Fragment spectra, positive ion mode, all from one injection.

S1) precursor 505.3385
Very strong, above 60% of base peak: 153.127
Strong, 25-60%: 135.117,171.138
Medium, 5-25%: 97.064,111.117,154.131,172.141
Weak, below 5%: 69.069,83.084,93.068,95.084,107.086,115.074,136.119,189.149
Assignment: [M+H]+ of Rha-C10-C10 (C26H48O9); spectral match. OC1C(OC(CCCCCCC)CC(=O)OC(CCCCCCC)CC(=O)O)OC(C)C(O)C1O Isomers are not excluded. Class: Lipids and lipid-like molecules > Fatty Acyls. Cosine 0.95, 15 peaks. It comes off at 5.3 min.
Peak assignments: 189.149: C10H21O3+; 171.138: C10H19O2+; 153.127: C10H17O+; 135.117: C10H15+; 115.074: C6H11O2+; 111.117: C8H15+; 107.086: C8H11+; 97.064: C6H9O+; 95.084: C7H11+

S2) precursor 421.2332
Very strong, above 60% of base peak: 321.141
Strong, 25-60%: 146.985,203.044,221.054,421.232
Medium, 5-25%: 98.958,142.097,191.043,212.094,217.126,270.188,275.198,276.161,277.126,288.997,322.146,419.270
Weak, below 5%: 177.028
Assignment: Ion C18H39NaO7P+, likely [M+Na]+ of C18H39O7P; structure open. Class: Organic phosphoric acids and derivatives. It comes off at 5.1 min.
Chance of each structure for C18H39O7P [M+Na]+: Tri(butoxyethyl)phosphate, CCCCOCCOP(=O)(OCCOCCCC)OCCOCCCC: 0.16; other: 0.84
Peak assignments: 421.232: C18H39NaO7P+ (precursor); 321.141: C12H27NaO6P+; 221.054: C6H15NaO5P+; 203.044: C6H13NaO4P+; 191.043: C5H13NaO4P+; 177.028: C4H11NaO4P+; 146.985: C4H4O4P+

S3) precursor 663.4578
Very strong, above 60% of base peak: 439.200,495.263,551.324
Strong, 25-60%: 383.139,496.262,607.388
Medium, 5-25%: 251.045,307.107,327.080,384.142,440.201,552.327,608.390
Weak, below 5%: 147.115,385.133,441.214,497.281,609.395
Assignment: Neutral formula C42H63O4P ([M+H]+); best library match Tris(2,4-di-tert-butylphenyl)phosphate, SMILES CC(C)(C)c1ccc(OP(=O)(Oc2ccc(C(C)(C)C)cc2C(C)(C)C)Oc2ccc(C(C)(C)C)cc2C(C)(C)C)c(C(C)(C)C)c1. No standard was run, so an isomer is possible. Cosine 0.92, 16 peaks. It comes off at 7.9 min.
Peak assignments: 607.388: C38H56O4P+; 551.324: C34H48O4P+; 495.263: C30H40O4P+; 439.200: C26H32O4P+; 383.139: C22H24O4P+

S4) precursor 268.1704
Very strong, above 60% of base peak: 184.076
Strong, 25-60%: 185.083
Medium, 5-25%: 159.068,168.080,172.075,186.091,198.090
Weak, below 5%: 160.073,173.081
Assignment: Formula C18H21NO ([M+H]+), rings plus double bonds: 9. No structure assigned. It comes off at 4.4 min.
Peak assignments: 198.090: C13H12NO+; 186.091: C12H12NO+; 185.083: C12H11NO+•; 184.076: C12H10NO+; 172.075: C11H10NO+; 168.080: C12H10N+; 159.068: C10H9NO+•

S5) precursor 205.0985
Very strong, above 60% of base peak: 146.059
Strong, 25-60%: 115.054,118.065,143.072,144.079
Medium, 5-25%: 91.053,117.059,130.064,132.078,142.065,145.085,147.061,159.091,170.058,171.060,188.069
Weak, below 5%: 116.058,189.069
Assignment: [M+H]+, C11H12N2O2, c1(CC(N)C(=O)O)c[nH]c2ccccc12, Tryptophan [level 2]. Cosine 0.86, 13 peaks. It comes off at 1.7 min.
Peak assignments: 188.069: C11H10NO2+; 159.091: C10H11N2+ tryptophan immonium; 146.059: C9H8NO+; 143.072: C10H9N+•; 142.065: C10H8N+; 130.064: C9H8N+ indolylmethyl (quinolinium); 118.065: C8H8N+ from *c1c[nH]c2ccccc12; 115.054: C9H7+; 91.053: C7H7+

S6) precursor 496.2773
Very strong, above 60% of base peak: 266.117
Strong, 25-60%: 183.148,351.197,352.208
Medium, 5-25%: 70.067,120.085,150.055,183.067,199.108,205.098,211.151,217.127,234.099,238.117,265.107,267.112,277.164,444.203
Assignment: Precursor ion composition C24H39FN5O3S+; no structure assigned. It comes off at 2.6 min.
Peak assignments: 277.164: C14H21N4O2+; 238.117: C11H16N3O3+; 217.127: C14H16FN+•; 211.151: C13H23S+; 199.108: C9H15N2O3+; 183.148: C10H19N2O+

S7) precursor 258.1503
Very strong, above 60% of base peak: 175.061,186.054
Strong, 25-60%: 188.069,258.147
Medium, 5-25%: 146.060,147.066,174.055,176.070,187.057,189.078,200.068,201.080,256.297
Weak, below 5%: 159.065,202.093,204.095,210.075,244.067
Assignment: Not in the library, but it fragments like 2-(2-Heptenyl)-3-methyl-4-quinolinol (CCCCC=CCc1[nH]c2ccccc2c(=O)c1C) offset by +1.9793 = +O -CH2. That gives C16H19NO2 ([M+H]+). The link is tentative. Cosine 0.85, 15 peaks. It comes off at 4.4 min.
Peak assignments: 258.147: C16H20NO2+ (precursor); 188.069: C11H10NO2+; 186.054: C11H8NO2+; 176.070: C10H10NO2+; 175.061: C10H9NO2+•; 174.055: C10H8NO2+; 146.060: C9H8NO+

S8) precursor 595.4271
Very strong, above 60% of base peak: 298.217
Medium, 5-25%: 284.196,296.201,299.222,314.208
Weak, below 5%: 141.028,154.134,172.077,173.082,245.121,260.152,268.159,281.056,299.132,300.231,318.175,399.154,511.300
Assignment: Not annotated. It comes off at 4.7 min.

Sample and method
Species: Pseudomonas aeruginosa
Instrument: microTOF LC
Study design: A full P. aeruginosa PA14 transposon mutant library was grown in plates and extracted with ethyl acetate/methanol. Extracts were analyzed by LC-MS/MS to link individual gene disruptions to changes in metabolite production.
Extract: ethyl acetate/methanol
Strain: PA14
Genotype: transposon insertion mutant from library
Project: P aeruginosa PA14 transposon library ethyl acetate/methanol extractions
Keywords: proteomics
